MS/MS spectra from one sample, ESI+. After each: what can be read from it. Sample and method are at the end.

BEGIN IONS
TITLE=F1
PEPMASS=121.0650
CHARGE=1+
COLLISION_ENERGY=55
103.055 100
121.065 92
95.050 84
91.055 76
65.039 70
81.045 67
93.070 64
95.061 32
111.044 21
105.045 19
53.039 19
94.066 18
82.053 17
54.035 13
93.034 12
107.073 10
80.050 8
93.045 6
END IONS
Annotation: Ion formula C8H9O+; adduct and structure open. May be an in-source fragment. tR 798 s.

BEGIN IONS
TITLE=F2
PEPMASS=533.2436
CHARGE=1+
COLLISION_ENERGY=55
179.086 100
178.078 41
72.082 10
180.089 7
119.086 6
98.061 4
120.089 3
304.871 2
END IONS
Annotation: C34H33N2O4+; most likely C34H32N2O4 as [M+H]+. No structure assigned. tR 799 s.
Structure candidates for C34H32N2O4 [M+H]+, most likely first: 23% O=C(NCCCCNC(=O)OCC1c2ccccc2-c2ccccc21)OCC1c2ccccc2-c2ccccc21 (in silico) | 77% other

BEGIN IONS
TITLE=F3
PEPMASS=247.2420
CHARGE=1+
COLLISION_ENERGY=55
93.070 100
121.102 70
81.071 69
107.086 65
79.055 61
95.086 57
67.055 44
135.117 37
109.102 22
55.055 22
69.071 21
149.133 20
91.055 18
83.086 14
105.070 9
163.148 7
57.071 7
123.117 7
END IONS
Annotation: Ion formula C18H31+; adduct and structure open. tR 798 s.

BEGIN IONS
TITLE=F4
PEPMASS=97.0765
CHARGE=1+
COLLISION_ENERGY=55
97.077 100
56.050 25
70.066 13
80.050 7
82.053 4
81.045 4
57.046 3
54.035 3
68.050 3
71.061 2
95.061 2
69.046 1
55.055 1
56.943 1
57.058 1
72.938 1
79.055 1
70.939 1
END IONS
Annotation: Ion formula C5H9N2+; adduct and structure open. tR 804 s.

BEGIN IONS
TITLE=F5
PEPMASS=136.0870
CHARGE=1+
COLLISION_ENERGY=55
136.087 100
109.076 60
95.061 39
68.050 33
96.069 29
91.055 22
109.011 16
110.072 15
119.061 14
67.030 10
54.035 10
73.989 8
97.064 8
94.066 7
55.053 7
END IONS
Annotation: Ion formula C7H10N3+; adduct and structure open. tR 807 s.

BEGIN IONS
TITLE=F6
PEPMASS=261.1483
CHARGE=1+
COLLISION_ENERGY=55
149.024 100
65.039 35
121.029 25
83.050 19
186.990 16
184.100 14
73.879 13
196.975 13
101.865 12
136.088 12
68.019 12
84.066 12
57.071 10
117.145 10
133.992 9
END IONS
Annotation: Ion formula C16H21O3+; adduct and structure open. Likely class: Benzene and substituted derivatives. tR 801 s.

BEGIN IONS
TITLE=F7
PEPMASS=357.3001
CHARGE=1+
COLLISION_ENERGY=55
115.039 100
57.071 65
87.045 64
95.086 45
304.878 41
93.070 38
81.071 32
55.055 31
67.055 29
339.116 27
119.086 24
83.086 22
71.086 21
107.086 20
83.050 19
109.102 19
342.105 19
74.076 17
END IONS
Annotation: C21H41O4+; most likely C21H40O4 as [M+H]+. No structure assigned. Likely class: Fatty Acyls. tR 802 s.

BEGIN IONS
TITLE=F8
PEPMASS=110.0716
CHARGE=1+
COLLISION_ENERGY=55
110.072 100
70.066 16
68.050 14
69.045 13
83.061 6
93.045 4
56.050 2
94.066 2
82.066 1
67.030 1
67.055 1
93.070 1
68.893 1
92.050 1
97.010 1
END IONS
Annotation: Ion formula C5H8N3+; adduct and structure open. tR 814 s.

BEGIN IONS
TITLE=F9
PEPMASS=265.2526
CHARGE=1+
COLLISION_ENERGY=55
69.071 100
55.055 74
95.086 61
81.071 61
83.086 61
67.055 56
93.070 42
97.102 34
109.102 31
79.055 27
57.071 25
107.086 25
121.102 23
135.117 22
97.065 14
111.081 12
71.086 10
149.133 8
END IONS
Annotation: Ion formula C18H33O+; adduct and structure open. Likely class: Fatty Acyls. tR 816 s.

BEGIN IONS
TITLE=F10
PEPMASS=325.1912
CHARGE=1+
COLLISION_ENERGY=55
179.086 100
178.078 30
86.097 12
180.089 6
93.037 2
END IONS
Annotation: Ion formula C20H25N2O2+; adduct and structure open. Likely class: Fluorenes. tR 798 s.

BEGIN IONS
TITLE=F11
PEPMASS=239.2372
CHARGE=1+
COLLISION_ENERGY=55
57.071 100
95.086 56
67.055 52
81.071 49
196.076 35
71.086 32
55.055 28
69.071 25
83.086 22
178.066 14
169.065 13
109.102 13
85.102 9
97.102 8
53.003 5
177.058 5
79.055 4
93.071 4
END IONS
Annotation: Ion formula C16H31O+; adduct and structure open. Likely class: Fatty Acyls. tR 819 s.

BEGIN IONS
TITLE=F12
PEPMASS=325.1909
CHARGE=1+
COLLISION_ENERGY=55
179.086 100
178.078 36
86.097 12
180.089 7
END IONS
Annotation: Ion formula C20H25N2O2+; adduct and structure open. Likely class: Fluorenes. tR 808 s.

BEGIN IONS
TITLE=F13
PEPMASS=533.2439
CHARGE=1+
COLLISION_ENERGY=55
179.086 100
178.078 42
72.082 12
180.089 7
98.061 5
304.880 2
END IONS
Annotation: C34H33N2O4+; most likely C34H32N2O4 as [M+H]+. No structure assigned. tR 820 s.
Structure candidates for C34H32N2O4 [M+H]+, most likely first: 23% O=C(NCCCCNC(=O)OCC1c2ccccc2-c2ccccc21)OCC1c2ccccc2-c2ccccc21 (in silico) | 77% other

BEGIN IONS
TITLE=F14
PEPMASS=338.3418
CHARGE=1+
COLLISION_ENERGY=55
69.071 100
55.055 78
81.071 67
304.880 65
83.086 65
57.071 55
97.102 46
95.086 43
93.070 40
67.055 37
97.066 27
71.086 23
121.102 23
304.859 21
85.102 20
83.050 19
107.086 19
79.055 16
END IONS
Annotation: [M+H]+ of FA 22:1 amide, C22H43NO. tR 806 s.

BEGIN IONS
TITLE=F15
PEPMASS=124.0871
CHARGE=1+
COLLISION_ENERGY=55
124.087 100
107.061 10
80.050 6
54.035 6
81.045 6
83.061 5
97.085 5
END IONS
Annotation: Ion formula C6H10N3+; adduct and structure open. tR 814 s.

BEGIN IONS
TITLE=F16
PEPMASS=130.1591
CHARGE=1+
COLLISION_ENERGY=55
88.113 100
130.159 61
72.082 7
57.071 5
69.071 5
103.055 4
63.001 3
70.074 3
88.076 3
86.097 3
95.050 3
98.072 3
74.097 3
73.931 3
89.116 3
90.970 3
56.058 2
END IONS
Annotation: Ion formula C8H20N+; adduct and structure open. Likely class: Organonitrogen compounds. tR 813 s.

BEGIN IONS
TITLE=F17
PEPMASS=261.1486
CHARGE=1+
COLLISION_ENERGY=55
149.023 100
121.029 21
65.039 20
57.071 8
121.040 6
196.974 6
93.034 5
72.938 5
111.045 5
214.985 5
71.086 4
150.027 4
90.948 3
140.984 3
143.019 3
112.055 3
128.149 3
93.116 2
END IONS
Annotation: Ion formula C16H21O3+; adduct and structure open. Likely class: Benzene and substituted derivatives. tR 811 s.

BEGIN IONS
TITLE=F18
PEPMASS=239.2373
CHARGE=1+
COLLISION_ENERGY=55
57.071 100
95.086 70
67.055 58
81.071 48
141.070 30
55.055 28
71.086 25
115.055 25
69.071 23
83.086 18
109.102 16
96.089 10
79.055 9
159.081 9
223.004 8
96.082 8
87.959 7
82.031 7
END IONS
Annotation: Ion formula C16H31O+; adduct and structure open. Likely class: Fatty Acyls. tR 800 s.

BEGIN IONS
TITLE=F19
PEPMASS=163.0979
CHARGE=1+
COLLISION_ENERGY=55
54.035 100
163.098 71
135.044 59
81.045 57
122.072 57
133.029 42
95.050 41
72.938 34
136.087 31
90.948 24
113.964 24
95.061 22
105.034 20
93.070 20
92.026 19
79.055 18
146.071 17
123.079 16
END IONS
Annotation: Ion formula C8H11N4+; adduct and structure open. tR 816 s.

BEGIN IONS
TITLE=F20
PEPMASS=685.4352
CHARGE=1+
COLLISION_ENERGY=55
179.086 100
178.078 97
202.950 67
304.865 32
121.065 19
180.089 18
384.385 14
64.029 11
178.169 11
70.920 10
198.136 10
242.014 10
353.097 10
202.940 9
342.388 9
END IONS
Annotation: C42H63NaO4P+; most likely C42H63O4P as [M+Na]+. No structure assigned. Likely class: Organic phosphoric acids and derivatives. Another ion of the same compound would help confirm this. tR 809 s.

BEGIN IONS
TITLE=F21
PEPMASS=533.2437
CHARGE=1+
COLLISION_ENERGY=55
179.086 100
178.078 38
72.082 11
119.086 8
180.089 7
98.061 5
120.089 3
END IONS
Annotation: Ion formula C34H33N2O4+; adduct and structure open. tR 809 s.

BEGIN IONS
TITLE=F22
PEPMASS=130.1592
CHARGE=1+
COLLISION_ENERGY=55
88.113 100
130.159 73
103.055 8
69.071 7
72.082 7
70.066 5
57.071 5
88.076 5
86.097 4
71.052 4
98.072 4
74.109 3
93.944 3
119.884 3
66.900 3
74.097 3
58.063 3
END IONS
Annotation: Ion formula C8H20N+; adduct and structure open. Likely class: Organonitrogen compounds. tR 803 s.

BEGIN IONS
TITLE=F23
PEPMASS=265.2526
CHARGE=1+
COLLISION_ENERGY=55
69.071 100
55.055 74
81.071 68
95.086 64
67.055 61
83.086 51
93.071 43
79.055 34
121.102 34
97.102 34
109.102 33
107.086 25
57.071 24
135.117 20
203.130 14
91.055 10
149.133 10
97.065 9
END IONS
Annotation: FA 18:1, C18H34O2, [M+H-H2O]+ (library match). Class: fatty acid. tR 805 s.

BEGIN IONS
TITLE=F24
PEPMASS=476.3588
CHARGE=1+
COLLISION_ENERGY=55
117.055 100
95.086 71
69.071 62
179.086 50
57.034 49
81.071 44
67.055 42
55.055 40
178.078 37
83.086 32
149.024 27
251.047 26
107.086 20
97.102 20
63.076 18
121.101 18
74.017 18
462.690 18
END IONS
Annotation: C25H50NO7+; most likely C25H46O7 as [M+NH4]+. No structure assigned. tR 815 s.

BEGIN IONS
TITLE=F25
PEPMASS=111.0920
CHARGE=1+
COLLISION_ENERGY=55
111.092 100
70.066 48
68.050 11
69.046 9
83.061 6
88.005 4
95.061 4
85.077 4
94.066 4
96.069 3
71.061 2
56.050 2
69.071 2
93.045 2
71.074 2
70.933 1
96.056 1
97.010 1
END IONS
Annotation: Ion formula C6H11N2+; adduct and structure open. tR 809 s.

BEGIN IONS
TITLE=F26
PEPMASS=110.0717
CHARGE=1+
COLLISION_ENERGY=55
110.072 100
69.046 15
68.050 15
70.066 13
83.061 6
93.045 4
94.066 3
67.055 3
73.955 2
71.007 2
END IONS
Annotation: Ion formula C5H8N3+; adduct and structure open. tR 803 s.

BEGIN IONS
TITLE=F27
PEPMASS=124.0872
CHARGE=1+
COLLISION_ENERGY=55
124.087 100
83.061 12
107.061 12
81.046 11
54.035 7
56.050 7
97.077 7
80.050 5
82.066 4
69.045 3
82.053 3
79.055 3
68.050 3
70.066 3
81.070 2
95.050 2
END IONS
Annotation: Ion formula C6H10N3+; adduct and structure open. tR 804 s.

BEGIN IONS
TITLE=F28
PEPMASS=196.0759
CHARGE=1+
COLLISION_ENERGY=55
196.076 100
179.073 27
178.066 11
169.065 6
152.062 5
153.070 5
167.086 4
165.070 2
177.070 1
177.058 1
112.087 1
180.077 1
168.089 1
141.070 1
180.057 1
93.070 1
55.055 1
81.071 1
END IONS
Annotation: C13H10NO+; most likely C13H9NO as [M+H]+. No structure assigned. tR 804 s.
Structure candidates for C13H9NO [M+H]+, most likely first: 30% N-fluoren-9-ylidenehydroxylamine, ON=C1c2ccccc2-c2ccccc21 | 3% 5-oxidophenanthridin-5-ium, [O-][n+]1cc2ccccc2c2ccccc21 | 67% other

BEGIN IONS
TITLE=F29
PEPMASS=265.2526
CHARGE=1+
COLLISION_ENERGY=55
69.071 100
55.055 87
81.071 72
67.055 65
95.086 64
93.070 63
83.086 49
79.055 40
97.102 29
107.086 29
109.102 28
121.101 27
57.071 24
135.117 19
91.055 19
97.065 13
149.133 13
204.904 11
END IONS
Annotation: Ion formula C18H33O+; adduct and structure open. tR 794 s.

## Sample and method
Organism or sample type: Bacteroides thetaiotaomicron
Instrument: Thermo Q-Exactive HF
Preparation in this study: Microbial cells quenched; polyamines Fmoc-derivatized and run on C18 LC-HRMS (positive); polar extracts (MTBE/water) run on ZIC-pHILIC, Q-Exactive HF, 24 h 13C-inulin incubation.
Strain: ATCC 29148
Material: microbial cells
Method: Fmoc-derivatization-LC-HRMS
Time: 24 h
Treatment: 13C-labelled inulin tracer
Title: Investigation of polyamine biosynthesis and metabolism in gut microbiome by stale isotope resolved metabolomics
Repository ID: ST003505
